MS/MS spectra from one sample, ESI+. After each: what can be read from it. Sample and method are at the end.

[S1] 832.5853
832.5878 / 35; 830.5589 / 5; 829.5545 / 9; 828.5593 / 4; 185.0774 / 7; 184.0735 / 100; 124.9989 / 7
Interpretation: C48H83NO8P+; most likely C48H82NO8P as [M+H]+. No structure assigned. (p = 0.97). RT 13.5 min.

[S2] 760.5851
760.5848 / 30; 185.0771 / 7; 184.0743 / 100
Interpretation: [M+H]+ of PC 34:1, C42H82NO8P (rule-based lipid annotation). RT 14.1 min.

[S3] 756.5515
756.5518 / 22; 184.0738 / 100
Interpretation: Level 3: PC 34:3 | C42H78NO8P | [M+H]+. RT 13.9 min.

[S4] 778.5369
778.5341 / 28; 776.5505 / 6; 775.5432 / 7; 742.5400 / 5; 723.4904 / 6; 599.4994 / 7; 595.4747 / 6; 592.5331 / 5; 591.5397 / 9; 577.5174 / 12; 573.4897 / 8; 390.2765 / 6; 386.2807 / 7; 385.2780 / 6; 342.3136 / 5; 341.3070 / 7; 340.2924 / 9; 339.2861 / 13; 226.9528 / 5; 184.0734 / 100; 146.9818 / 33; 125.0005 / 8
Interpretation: Composition C42H78NNaO8P+; not identified further. This ion alone may not settle the call. (p = 0.97). RT 13.8 min.
Peak formulas, by exact mass: 778.5341 C42H78NNaO8P+ precursor; 595.4747 C39H63O4+; 592.5331 C37H70NO4+; 339.2861 C19H40NaO3+

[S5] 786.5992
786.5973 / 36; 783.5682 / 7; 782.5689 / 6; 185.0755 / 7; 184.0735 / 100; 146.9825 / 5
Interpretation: Composition C44H85NO8P+; not identified further. Likely class: Glycerophospholipids. (p = 1.00). RT 14.0 min.

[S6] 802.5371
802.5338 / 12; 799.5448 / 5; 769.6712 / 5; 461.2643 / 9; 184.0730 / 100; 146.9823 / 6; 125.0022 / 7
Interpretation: C46H77NO8P+; most likely C46H76NO8P as [M+H]+. No structure assigned. (p = 1.00). RT 13.5 min.
Peak formulas, by exact mass: 802.5338 C46H77NO8P+ precursor; 461.2643 C23H42O7P+

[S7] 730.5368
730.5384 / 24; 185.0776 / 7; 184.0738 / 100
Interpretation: Fragments are those of a phosphatidylcholine. Mass fits PC 32:2, C40H76NO8P, as [M+H]+. RT 13.7 min.

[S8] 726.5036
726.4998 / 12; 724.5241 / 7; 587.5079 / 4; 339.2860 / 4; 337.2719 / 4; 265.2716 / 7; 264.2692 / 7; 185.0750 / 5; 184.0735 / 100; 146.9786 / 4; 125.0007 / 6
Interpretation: Composition C38H74NNaO8P+; not identified further. This ion alone may not settle the call. (p = 0.93). RT 13.6 min.
Peak formulas, by exact mass: 726.4998 C38H74NNaO8P+ precursor; 339.2860 C19H40NaO3+; 264.2692 C18H34N+

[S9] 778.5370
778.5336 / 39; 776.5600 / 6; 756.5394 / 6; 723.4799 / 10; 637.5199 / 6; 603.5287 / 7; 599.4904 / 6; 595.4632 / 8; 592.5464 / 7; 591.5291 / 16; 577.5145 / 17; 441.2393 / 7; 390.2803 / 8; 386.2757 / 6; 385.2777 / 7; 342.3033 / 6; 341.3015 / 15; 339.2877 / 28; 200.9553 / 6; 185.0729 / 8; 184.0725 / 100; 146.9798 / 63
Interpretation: Composition C42H78NNaO8P+; not identified further. This ion alone may not settle the call. (p = 0.97). RT 13.9 min.
Peak formulas, by exact mass: 778.5336 C42H78NNaO8P+ precursor; 723.4799 C38H71NNaO8P+•; 390.2803 C27H36NO+; 200.9553 C4H3NaO6P+

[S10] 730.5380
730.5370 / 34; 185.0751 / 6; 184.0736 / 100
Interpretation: Lipid: PC 32:2 (C40H76NO8P, [M+H]+). RT 13.7 min.

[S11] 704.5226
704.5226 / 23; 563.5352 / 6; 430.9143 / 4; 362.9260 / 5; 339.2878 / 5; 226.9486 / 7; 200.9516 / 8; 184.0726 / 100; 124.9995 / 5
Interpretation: phosphatidylcholine; PC 30:1; C38H74NO8P; [M+H]+. RT 13.9 min.
Peak formulas, by exact mass: 704.5226 C38H75NO8P+ precursor; 339.2878 C21H39O3+

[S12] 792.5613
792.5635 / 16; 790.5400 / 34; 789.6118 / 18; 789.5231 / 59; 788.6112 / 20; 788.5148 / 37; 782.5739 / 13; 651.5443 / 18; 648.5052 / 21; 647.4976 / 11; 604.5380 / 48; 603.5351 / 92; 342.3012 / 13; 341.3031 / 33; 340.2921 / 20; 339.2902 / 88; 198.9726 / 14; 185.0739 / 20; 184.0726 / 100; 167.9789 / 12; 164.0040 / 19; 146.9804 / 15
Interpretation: Unassigned. RT 13.7 min.

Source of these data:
Species: Homo sapiens
Acquired on: maXis
Clinical group: cystic fibrosis
Extract: ethyl acetate:methanol:water 2:2:1
Material: lung tissue
Title: Cystic Fibrosis Human lung tissue
Repository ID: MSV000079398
